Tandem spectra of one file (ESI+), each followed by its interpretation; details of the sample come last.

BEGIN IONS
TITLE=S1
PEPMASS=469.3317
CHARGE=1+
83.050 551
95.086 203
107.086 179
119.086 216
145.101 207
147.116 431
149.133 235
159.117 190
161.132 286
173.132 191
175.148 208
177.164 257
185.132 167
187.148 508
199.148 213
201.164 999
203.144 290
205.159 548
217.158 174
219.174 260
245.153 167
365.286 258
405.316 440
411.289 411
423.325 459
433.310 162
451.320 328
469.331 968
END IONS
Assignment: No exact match. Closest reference: a known compound, C=C(C)C1CCC2(C(=O)O)CCC3(C)C(CCC4C5(C)CCC(=O)C(C)(C)C5C(O)CC43C)C12 ([M+H]+ 471.3469), shifted by -2.0157 (-H2). That gives C30H44O4 ([M+H]+). The scaffold is a hypothesis. Elutes at 5.4 min.
Fragment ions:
m/z 469.331 precursor
m/z 451.320 C30H43O3+ (H2O lost)
m/z 433.310 C30H41O2+ (2 H2O lost)
m/z 405.316 C29H41O+ (CH2O2 + H2O lost)
m/z 219.174 C15H23O+
m/z 217.158 C15H21O+
m/z 205.159 C14H21O+
m/z 203.144 C14H19O+
m/z 201.164 C15H21+
m/z 199.148 C15H19+
m/z 187.148 C14H19+
m/z 185.132 C14H17+
m/z 177.164 C13H21+
m/z 175.148 C13H19+
m/z 173.132 C13H17+
m/z 161.132 C12H17+
m/z 159.117 C12H15+
m/z 149.133 C11H17+
m/z 147.116 C11H15+
m/z 145.101 C11H13+
m/z 119.086 C9H11+
m/z 107.086 C8H11+
m/z 95.086 C7H11+

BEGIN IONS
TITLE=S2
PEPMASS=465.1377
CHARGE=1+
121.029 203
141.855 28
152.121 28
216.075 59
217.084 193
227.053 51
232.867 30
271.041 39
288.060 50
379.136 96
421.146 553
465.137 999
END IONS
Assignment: Likely formula C20H26O11 ([M+Na]+, ion C20H26NaO11+). Elutes at 5.4 min.
Ranked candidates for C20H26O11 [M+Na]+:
CC=Cc1cc(OC)c(OC2OC(COC(=O)CC(=O)O)C(O)C(O)C2O)c(OC)c1 (in silico), p=18%
none of these, p=82%
Fragment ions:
m/z 465.137 precursor
m/z 421.146 C19H26NaO9+ (CO2 lost)
m/z 379.136 C17H24NaO8+ (C3H2O3 lost)
m/z 271.041 C9H12NaO8+
m/z 227.053 C8H12NaO6+
m/z 217.084 C11H14NaO3+
m/z 216.075 C11H13NaO3+•
m/z 121.029 C7H5O2+

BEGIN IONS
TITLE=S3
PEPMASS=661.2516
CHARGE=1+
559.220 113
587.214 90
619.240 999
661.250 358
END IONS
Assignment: Unknown. Elutes at 6.4 min.

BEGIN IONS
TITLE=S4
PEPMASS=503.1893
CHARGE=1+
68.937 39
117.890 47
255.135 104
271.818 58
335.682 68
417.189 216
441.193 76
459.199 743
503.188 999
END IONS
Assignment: Likely formula C24H32O10 ([M+Na]+, ion C24H32NaO10+). Elutes at 6.3 min.
Fragment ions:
m/z 503.188 precursor
m/z 459.199 C23H32NaO8+ (CO2 lost)
m/z 417.189 C21H30NaO7+ (C3H2O3 lost)
m/z 255.135 C15H20NaO2+

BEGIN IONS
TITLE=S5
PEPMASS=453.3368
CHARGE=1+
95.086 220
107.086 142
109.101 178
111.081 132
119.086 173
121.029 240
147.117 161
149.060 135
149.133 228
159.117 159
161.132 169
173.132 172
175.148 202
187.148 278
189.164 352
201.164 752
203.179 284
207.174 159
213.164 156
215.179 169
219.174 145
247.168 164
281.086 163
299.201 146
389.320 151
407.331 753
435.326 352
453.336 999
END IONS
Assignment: The ion is C30H45O3+. Likely class: Prenol lipids. Elutes at 5.3 min.
Fragment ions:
m/z 453.336 precursor
m/z 435.326 C30H43O2+ (H2O lost)
m/z 407.331 C29H43O+ (CH2O2 lost)
m/z 389.320 C29H41+ (CH2O2 + H2O lost)
m/z 299.201 C20H27O2+
m/z 247.168 C16H23O2+
m/z 219.174 C15H23O+
m/z 215.179 C16H23+
m/z 213.164 C16H21+
m/z 207.174 C14H23O+
m/z 203.179 C15H23+
m/z 201.164 C15H21+
m/z 189.164 C14H21+
m/z 187.148 C14H19+
m/z 175.148 C13H19+
m/z 173.132 C13H17+
m/z 161.132 C12H17+
m/z 159.117 C12H15+
m/z 149.133 C11H17+
m/z 149.060 C9H9O2+
m/z 147.117 C11H15+
m/z 121.029 C7H5O2+
m/z 119.086 C9H11+
m/z 111.081 C7H11O+
m/z 109.101 C8H13+
m/z 107.086 C8H11+
m/z 95.086 C7H11+

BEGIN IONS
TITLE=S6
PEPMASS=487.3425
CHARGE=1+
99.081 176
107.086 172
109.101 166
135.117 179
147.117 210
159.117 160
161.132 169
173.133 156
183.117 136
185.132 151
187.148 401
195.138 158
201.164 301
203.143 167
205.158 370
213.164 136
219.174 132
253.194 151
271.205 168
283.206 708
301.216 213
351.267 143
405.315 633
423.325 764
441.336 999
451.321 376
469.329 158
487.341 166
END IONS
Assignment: The ion is C30H47O5+. Elutes at 5.5 min.
Fragment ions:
m/z 487.341 precursor
m/z 451.321 C30H43O3+ (2 H2O lost)
m/z 441.336 C29H45O3+ (CH2O2 lost)
m/z 423.325 C29H43O2+ (CH2O2 + H2O lost)
m/z 405.315 C29H41O+ (CH6O4 lost)
m/z 351.267 C25H35O+
m/z 301.216 C20H29O2+
m/z 283.206 C20H27O+
m/z 271.205 C19H27O+
m/z 253.194 C19H25+
m/z 219.174 C15H23O+
m/z 213.164 C16H21+
m/z 205.158 C14H21O+
m/z 203.143 C14H19O+
m/z 201.164 C15H21+
m/z 195.138 C12H19O2+
m/z 187.148 C14H19+
m/z 185.132 C14H17+
m/z 183.117 C14H15+
m/z 173.133 C13H17+
m/z 161.132 C12H17+
m/z 159.117 C12H15+
m/z 147.117 C11H15+
m/z 135.117 C10H15+
m/z 109.101 C8H13+
m/z 107.086 C8H11+
m/z 99.081 C6H11O+

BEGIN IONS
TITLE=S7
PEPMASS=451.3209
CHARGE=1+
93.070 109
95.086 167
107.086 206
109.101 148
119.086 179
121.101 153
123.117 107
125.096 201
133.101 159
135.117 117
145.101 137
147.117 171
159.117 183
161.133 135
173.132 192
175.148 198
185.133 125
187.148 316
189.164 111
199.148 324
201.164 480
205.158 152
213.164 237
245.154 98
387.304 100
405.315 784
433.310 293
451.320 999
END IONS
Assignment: The ion is C30H43O3+. Likely class: Prenol lipids. Elutes at 5.4 min.
Fragment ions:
m/z 451.320 precursor
m/z 433.310 C30H41O2+ (H2O lost)
m/z 405.315 C29H41O+ (CH2O2 lost)
m/z 387.304 C29H39+ (CH2O2 + H2O lost)
m/z 245.154 C16H21O2+
m/z 213.164 C16H21+
m/z 205.158 C14H21O+
m/z 201.164 C15H21+
m/z 199.148 C15H19+
m/z 189.164 C14H21+
m/z 187.148 C14H19+
m/z 185.133 C14H17+
m/z 175.148 C13H19+
m/z 173.132 C13H17+
m/z 161.133 C12H17+
m/z 159.117 C12H15+
m/z 147.117 C11H15+
m/z 145.101 C11H13+
m/z 135.117 C10H15+
m/z 133.101 C10H13+
m/z 125.096 C8H13O+
m/z 123.117 C9H15+
m/z 121.101 C9H13+
m/z 119.086 C9H11+
m/z 109.101 C8H13+
m/z 107.086 C8H11+
m/z 95.086 C7H11+
m/z 93.070 C7H9+

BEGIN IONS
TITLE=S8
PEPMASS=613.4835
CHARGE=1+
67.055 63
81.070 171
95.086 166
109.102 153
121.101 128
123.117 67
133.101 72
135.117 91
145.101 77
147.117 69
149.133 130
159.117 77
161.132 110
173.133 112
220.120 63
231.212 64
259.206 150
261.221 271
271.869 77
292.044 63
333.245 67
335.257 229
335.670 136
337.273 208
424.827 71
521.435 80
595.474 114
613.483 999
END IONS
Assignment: Likely formula C39H64O5 ([M+H]+, ion C39H65O5+). Likely class: Glycerolipids. Elutes at 7.2 min.
Fragment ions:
m/z 613.483 precursor
m/z 595.474 C39H63O4+ (H2O lost)
m/z 521.435 C36H57O2+ (C3H8O3 lost)
m/z 337.273 C21H37O3+
m/z 335.257 C21H35O3+
m/z 261.221 C18H29O+
m/z 259.206 C18H27O+
m/z 231.212 C17H27+
m/z 173.133 C13H17+
m/z 161.132 C12H17+
m/z 159.117 C12H15+
m/z 149.133 C11H17+
m/z 147.117 C11H15+
m/z 145.101 C11H13+
m/z 135.117 C10H15+
m/z 133.101 C10H13+
m/z 123.117 C9H15+
m/z 121.101 C9H13+
m/z 109.102 C8H13+
m/z 95.086 C7H11+
m/z 81.070 C6H9+
m/z 67.055 C5H7+

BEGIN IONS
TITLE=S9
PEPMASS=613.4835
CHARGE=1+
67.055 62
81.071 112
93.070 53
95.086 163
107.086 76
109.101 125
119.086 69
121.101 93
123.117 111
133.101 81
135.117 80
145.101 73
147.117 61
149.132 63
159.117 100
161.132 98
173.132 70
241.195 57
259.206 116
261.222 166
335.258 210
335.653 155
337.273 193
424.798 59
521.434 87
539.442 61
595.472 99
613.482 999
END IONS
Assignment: Likely formula C39H64O5 ([M+H]+, ion C39H65O5+). Likely class: Glycerolipids. Elutes at 7.2 min.
Fragment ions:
m/z 613.482 precursor
m/z 595.472 C39H63O4+ (H2O lost)
m/z 521.434 C36H57O2+ (C3H8O3 lost)
m/z 337.273 C21H37O3+
m/z 335.258 C21H35O3+
m/z 261.222 C18H29O+
m/z 259.206 C18H27O+
m/z 241.195 C18H25+
m/z 161.132 C12H17+
m/z 159.117 C12H15+
m/z 149.132 C11H17+
m/z 147.117 C11H15+
m/z 145.101 C11H13+
m/z 135.117 C10H15+
m/z 133.101 C10H13+
m/z 123.117 C9H15+
m/z 121.101 C9H13+
m/z 119.086 C9H11+
m/z 109.101 C8H13+
m/z 107.086 C8H11+
m/z 95.086 C7H11+
m/z 93.070 C7H9+
m/z 81.071 C6H9+
m/z 67.055 C5H7+

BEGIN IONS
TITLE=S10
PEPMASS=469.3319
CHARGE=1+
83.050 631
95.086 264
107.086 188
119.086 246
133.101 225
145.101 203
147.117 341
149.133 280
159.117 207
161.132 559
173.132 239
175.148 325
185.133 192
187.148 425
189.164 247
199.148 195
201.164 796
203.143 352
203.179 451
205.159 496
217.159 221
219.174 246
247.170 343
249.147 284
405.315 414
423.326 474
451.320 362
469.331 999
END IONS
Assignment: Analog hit: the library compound | C=C(C)C1CCC2(C(=O)O)CCC3(C)C(CCC4C5(C)CCC(=O)C(C)(C)C5C(O)CC43C)C12 | [M+H]+ | delta -2.0157 | -H2. Likely C30H44O4, observed as [M+H]+. Treat the relationship as a lead only. Elutes at 5.4 min.
Fragment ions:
m/z 469.331 precursor
m/z 451.320 C30H43O3+ (H2O lost)
m/z 405.315 C29H41O+ (CH2O2 + H2O lost)
m/z 219.174 C15H23O+
m/z 217.159 C15H21O+
m/z 205.159 C14H21O+
m/z 203.179 C15H23+
m/z 203.143 C14H19O+
m/z 201.164 C15H21+
m/z 199.148 C15H19+
m/z 189.164 C14H21+
m/z 187.148 C14H19+
m/z 185.133 C14H17+
m/z 175.148 C13H19+
m/z 173.132 C13H17+
m/z 161.132 C12H17+
m/z 159.117 C12H15+
m/z 149.133 C11H17+
m/z 147.117 C11H15+
m/z 145.101 C11H13+
m/z 133.101 C10H13+
m/z 119.086 C9H11+
m/z 107.086 C8H11+
m/z 95.086 C7H11+

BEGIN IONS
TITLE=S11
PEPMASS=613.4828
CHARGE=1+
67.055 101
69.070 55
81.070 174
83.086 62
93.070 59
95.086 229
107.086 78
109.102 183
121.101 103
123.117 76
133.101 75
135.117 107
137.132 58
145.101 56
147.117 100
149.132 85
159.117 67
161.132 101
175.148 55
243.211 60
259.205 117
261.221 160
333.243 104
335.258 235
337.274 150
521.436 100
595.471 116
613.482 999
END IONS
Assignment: Likely formula C39H64O5 ([M+H]+, ion C39H65O5+). Likely class: Glycerolipids. Elutes at 7.3 min.
Fragment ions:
m/z 613.482 precursor
m/z 595.471 C39H63O4+ (H2O lost)
m/z 521.436 C36H57O2+ (C3H8O3 lost)
m/z 337.274 C21H37O3+
m/z 335.258 C21H35O3+
m/z 333.243 C21H33O3+
m/z 261.221 C18H29O+
m/z 259.205 C18H27O+
m/z 243.211 C18H27+
m/z 175.148 C13H19+
m/z 161.132 C12H17+
m/z 159.117 C12H15+
m/z 149.132 C11H17+
m/z 147.117 C11H15+
m/z 145.101 C11H13+
m/z 137.132 C10H17+
m/z 135.117 C10H15+
m/z 133.101 C10H13+
m/z 123.117 C9H15+
m/z 121.101 C9H13+
m/z 109.102 C8H13+
m/z 107.086 C8H11+
m/z 95.086 C7H11+
m/z 93.070 C7H9+
m/z 83.086 C6H11+
m/z 81.070 C6H9+
m/z 69.070 C5H9+
m/z 67.055 C5H7+

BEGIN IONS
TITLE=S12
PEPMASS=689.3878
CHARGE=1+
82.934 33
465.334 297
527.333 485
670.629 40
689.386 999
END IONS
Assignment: The ion is C36H58NaO11+. Likely class: Prenol lipids. Elutes at 5.7 min.
Fragment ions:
m/z 689.386 precursor
m/z 527.333 C30H48NaO6+
m/z 465.334 C29H46NaO3+

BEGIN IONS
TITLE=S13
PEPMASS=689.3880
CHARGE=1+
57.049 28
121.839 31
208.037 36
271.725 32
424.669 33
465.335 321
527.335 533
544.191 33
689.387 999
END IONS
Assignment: The ion is C36H58NaO11+. Likely class: Prenol lipids. Elutes at 5.7 min.
Fragment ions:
m/z 689.387 precursor
m/z 527.335 C30H48NaO6+

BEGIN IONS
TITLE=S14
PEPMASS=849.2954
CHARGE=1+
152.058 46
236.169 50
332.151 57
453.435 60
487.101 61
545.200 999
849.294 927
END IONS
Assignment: Not annotated. Elutes at 5.4 min.

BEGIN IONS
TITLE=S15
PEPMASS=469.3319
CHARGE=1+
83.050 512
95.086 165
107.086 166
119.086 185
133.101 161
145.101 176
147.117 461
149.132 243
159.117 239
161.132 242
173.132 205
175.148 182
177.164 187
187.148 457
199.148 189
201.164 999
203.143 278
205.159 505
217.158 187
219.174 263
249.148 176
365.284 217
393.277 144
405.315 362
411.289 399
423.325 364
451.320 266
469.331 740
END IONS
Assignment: The ion is C30H45O4+. Likely class: Prenol lipids. Elutes at 5.4 min.
Fragment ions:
m/z 469.331 precursor
m/z 451.320 C30H43O3+ (H2O lost)
m/z 423.325 C29H43O2+ (CH2O2 lost)
m/z 411.289 C27H39O3+ (C3H6O lost)
m/z 405.315 C29H41O+ (CH2O2 + H2O lost)
m/z 393.277 C27H37O2+ (C3H8O2 lost)
m/z 365.284 C26H37O+
m/z 249.148 C15H21O3+
m/z 219.174 C15H23O+
m/z 217.158 C15H21O+
m/z 205.159 C14H21O+
m/z 203.143 C14H19O+
m/z 201.164 C15H21+
m/z 199.148 C15H19+
m/z 187.148 C14H19+
m/z 177.164 C13H21+
m/z 175.148 C13H19+
m/z 173.132 C13H17+
m/z 161.132 C12H17+
m/z 159.117 C12H15+
m/z 149.132 C11H17+
m/z 147.117 C11H15+
m/z 145.101 C11H13+
m/z 133.101 C10H13+
m/z 119.086 C9H11+
m/z 107.086 C8H11+
m/z 95.086 C7H11+
m/z 83.050 C5H7O+

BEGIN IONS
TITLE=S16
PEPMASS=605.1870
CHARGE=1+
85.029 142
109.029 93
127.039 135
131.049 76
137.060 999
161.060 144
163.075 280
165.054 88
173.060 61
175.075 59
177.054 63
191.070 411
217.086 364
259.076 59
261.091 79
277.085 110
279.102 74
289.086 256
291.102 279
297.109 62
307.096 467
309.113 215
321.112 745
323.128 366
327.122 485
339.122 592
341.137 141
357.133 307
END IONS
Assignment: Likely formula C29H32O14 ([M+H]+, ion C29H33O14+). Elutes at 5.3 min.
Fragment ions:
m/z 357.133 C20H21O6+
m/z 341.137 C20H21O5+
m/z 339.122 C20H19O5+
m/z 327.122 C19H19O5+
m/z 323.128 C20H19O4+
m/z 321.112 C20H17O4+
m/z 309.113 C19H17O4+
m/z 307.096 C19H15O4+
m/z 291.102 C19H15O3+
m/z 289.086 C19H13O3+
m/z 279.102 C18H15O3+
m/z 277.085 C18H13O3+
m/z 261.091 C18H13O2+
m/z 259.076 C18H11O2+
m/z 217.086 C13H13O3+
m/z 191.070 C11H11O3+
m/z 177.054 C10H9O3+
m/z 175.075 C11H11O2+
m/z 173.060 C11H9O2+
m/z 165.054 C9H9O3+
m/z 163.075 C10H11O2+
m/z 161.060 C10H9O2+
m/z 137.060 C8H9O2+
m/z 131.049 C9H7O+
m/z 127.039 C6H7O3+
m/z 109.029 C6H5O2+
m/z 85.029 C4H5O2+

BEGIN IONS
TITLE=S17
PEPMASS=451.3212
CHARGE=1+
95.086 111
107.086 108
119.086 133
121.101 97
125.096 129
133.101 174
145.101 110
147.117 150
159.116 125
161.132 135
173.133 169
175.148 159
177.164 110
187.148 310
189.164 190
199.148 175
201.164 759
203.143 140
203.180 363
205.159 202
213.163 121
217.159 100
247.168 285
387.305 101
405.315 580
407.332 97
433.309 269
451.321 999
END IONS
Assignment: The ion is C30H43O3+. Likely class: Prenol lipids. Elutes at 5.4 min.
Fragment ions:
m/z 451.321 precursor
m/z 433.309 C30H41O2+ (H2O lost)
m/z 407.332 C29H43O+ (CO2 lost)
m/z 405.315 C29H41O+ (CH2O2 lost)
m/z 387.305 C29H39+ (CH2O2 + H2O lost)
m/z 247.168 C16H23O2+
m/z 217.159 C15H21O+
m/z 213.163 C16H21+
m/z 205.159 C14H21O+
m/z 203.180 C15H23+
m/z 203.143 C14H19O+
m/z 201.164 C15H21+
m/z 199.148 C15H19+
m/z 189.164 C14H21+
m/z 187.148 C14H19+
m/z 177.164 C13H21+
m/z 175.148 C13H19+
m/z 173.133 C13H17+
m/z 161.132 C12H17+
m/z 159.116 C12H15+
m/z 147.117 C11H15+
m/z 145.101 C11H13+
m/z 133.101 C10H13+
m/z 125.096 C8H13O+
m/z 121.101 C9H13+
m/z 119.086 C9H11+
m/z 107.086 C8H11+
m/z 95.086 C7H11+

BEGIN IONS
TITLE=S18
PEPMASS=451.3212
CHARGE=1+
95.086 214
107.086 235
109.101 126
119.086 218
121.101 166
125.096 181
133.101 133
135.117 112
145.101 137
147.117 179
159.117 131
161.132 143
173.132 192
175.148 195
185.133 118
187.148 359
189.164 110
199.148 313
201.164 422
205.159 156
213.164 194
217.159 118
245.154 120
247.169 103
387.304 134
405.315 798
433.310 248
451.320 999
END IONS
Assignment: The ion is C30H43O3+. Elutes at 5.4 min.
Fragment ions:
m/z 451.320 precursor
m/z 433.310 C30H41O2+ (H2O lost)
m/z 405.315 C29H41O+ (CH2O2 lost)
m/z 387.304 C29H39+ (CH2O2 + H2O lost)
m/z 247.169 C16H23O2+
m/z 245.154 C16H21O2+
m/z 217.159 C15H21O+
m/z 213.164 C16H21+
m/z 205.159 C14H21O+
m/z 201.164 C15H21+
m/z 199.148 C15H19+
m/z 189.164 C14H21+
m/z 187.148 C14H19+
m/z 185.133 C14H17+
m/z 175.148 C13H19+
m/z 173.132 C13H17+
m/z 161.132 C12H17+
m/z 159.117 C12H15+
m/z 147.117 C11H15+
m/z 145.101 C11H13+
m/z 135.117 C10H15+
m/z 133.101 C10H13+
m/z 125.096 C8H13O+
m/z 121.101 C9H13+
m/z 119.086 C9H11+
m/z 109.101 C8H13+
m/z 107.086 C8H11+
m/z 95.086 C7H11+

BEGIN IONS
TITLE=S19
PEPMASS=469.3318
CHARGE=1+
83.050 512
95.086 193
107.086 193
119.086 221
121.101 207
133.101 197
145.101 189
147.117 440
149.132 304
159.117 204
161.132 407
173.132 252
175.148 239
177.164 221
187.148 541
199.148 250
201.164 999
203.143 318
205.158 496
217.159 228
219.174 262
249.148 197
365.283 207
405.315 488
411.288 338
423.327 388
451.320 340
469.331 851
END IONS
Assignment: The ion is C30H45O4+. Elutes at 5.4 min.
Fragment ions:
m/z 469.331 precursor
m/z 451.320 C30H43O3+ (H2O lost)
m/z 423.327 C29H43O2+ (CH2O2 lost)
m/z 411.288 C27H39O3+ (C3H6O lost)
m/z 405.315 C29H41O+ (CH2O2 + H2O lost)
m/z 365.283 C26H37O+
m/z 249.148 C15H21O3+
m/z 219.174 C15H23O+
m/z 217.159 C15H21O+
m/z 205.158 C14H21O+
m/z 203.143 C14H19O+
m/z 201.164 C15H21+
m/z 199.148 C15H19+
m/z 187.148 C14H19+
m/z 177.164 C13H21+
m/z 175.148 C13H19+
m/z 173.132 C13H17+
m/z 161.132 C12H17+
m/z 159.117 C12H15+
m/z 149.132 C11H17+
m/z 147.117 C11H15+
m/z 145.101 C11H13+
m/z 133.101 C10H13+
m/z 121.101 C9H13+
m/z 119.086 C9H11+
m/z 107.086 C8H11+
m/z 95.086 C7H11+
m/z 83.050 C5H7O+

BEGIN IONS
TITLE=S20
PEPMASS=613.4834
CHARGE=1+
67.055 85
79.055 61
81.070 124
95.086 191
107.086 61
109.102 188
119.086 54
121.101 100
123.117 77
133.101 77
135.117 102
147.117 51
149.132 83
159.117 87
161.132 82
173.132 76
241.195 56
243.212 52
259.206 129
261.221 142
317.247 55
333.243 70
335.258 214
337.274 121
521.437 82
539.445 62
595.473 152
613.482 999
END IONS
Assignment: Likely formula C39H64O5 ([M+H]+, ion C39H65O5+). Elutes at 7.2 min.
Fragment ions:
m/z 613.482 precursor
m/z 595.473 C39H63O4+ (H2O lost)
m/z 539.445 C36H59O3+ (C3H6O2 lost)
m/z 521.437 C36H57O2+ (C3H8O3 lost)
m/z 337.274 C21H37O3+
m/z 335.258 C21H35O3+
m/z 333.243 C21H33O3+
m/z 317.247 C21H33O2+
m/z 261.221 C18H29O+
m/z 259.206 C18H27O+
m/z 243.212 C18H27+
m/z 241.195 C18H25+
m/z 173.132 C13H17+
m/z 161.132 C12H17+
m/z 159.117 C12H15+
m/z 149.132 C11H17+
m/z 147.117 C11H15+
m/z 135.117 C10H15+
m/z 133.101 C10H13+
m/z 123.117 C9H15+
m/z 121.101 C9H13+
m/z 119.086 C9H11+
m/z 109.102 C8H13+
m/z 107.086 C8H11+
m/z 95.086 C7H11+
m/z 81.070 C6H9+
m/z 79.055 C6H7+
m/z 67.055 C5H7+

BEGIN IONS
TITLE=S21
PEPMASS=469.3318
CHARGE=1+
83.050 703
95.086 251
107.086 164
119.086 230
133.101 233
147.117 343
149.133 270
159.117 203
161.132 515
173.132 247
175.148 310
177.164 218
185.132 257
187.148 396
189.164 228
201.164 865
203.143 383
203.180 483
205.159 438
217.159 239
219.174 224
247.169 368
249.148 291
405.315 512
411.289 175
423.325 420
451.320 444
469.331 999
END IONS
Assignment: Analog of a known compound (C=C(C)C1CCC2(C(=O)O)CCC3(C)C(CCC4C5(C)CCC(=O)C(C)(C)C5C(O)CC43C)C12); mass difference -2.0157, -H2. That gives C30H44O4 ([M+H]+). Treat the relationship as a lead only. Elutes at 5.4 min.
Fragment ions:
m/z 469.331 precursor
m/z 451.320 C30H43O3+ (H2O lost)
m/z 405.315 C29H41O+ (CH2O2 + H2O lost)
m/z 219.174 C15H23O+
m/z 217.159 C15H21O+
m/z 205.159 C14H21O+
m/z 203.180 C15H23+
m/z 203.143 C14H19O+
m/z 201.164 C15H21+
m/z 189.164 C14H21+
m/z 187.148 C14H19+
m/z 185.132 C14H17+
m/z 177.164 C13H21+
m/z 175.148 C13H19+
m/z 173.132 C13H17+
m/z 161.132 C12H17+
m/z 159.117 C12H15+
m/z 149.133 C11H17+
m/z 147.117 C11H15+
m/z 133.101 C10H13+
m/z 119.086 C9H11+
m/z 107.086 C8H11+
m/z 95.086 C7H11+

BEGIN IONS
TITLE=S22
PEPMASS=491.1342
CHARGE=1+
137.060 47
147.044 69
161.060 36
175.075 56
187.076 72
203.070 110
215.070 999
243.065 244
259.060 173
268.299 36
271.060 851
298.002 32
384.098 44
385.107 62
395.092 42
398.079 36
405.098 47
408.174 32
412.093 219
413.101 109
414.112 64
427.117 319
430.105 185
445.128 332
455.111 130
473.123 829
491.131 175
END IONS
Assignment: The ion is C27H23O9+. Elutes at 5.4 min.
Fragment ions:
m/z 491.131 precursor
m/z 473.123 C27H21O8+ (H2O lost)
m/z 455.111 C27H19O7+ (2 H2O lost)
m/z 445.128 C26H21O7+ (CH2O2 lost)
m/z 430.105 C25H18O7+•
m/z 427.117 C26H19O6+ (CH2O2 + H2O lost)
m/z 413.101 C25H17O6+ (C2H6O3 lost)
m/z 412.093 C25H16O6+•
m/z 405.098 C23H17O7+ (C4H6O2 lost)
m/z 395.092 C25H15O5+ (C2H8O4 lost)
m/z 385.107 C24H17O5+
m/z 271.060 C15H11O5+
m/z 259.060 C14H11O5+
m/z 243.065 C14H11O4+
m/z 215.070 C13H11O3+
m/z 203.070 C12H11O3+
m/z 187.076 C12H11O2+
m/z 175.075 C11H11O2+
m/z 147.044 C9H7O2+
m/z 137.060 C8H9O2+

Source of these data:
Organism or sample type: Vitex agnus-castus
MS platform: Orbitrap Fusion
This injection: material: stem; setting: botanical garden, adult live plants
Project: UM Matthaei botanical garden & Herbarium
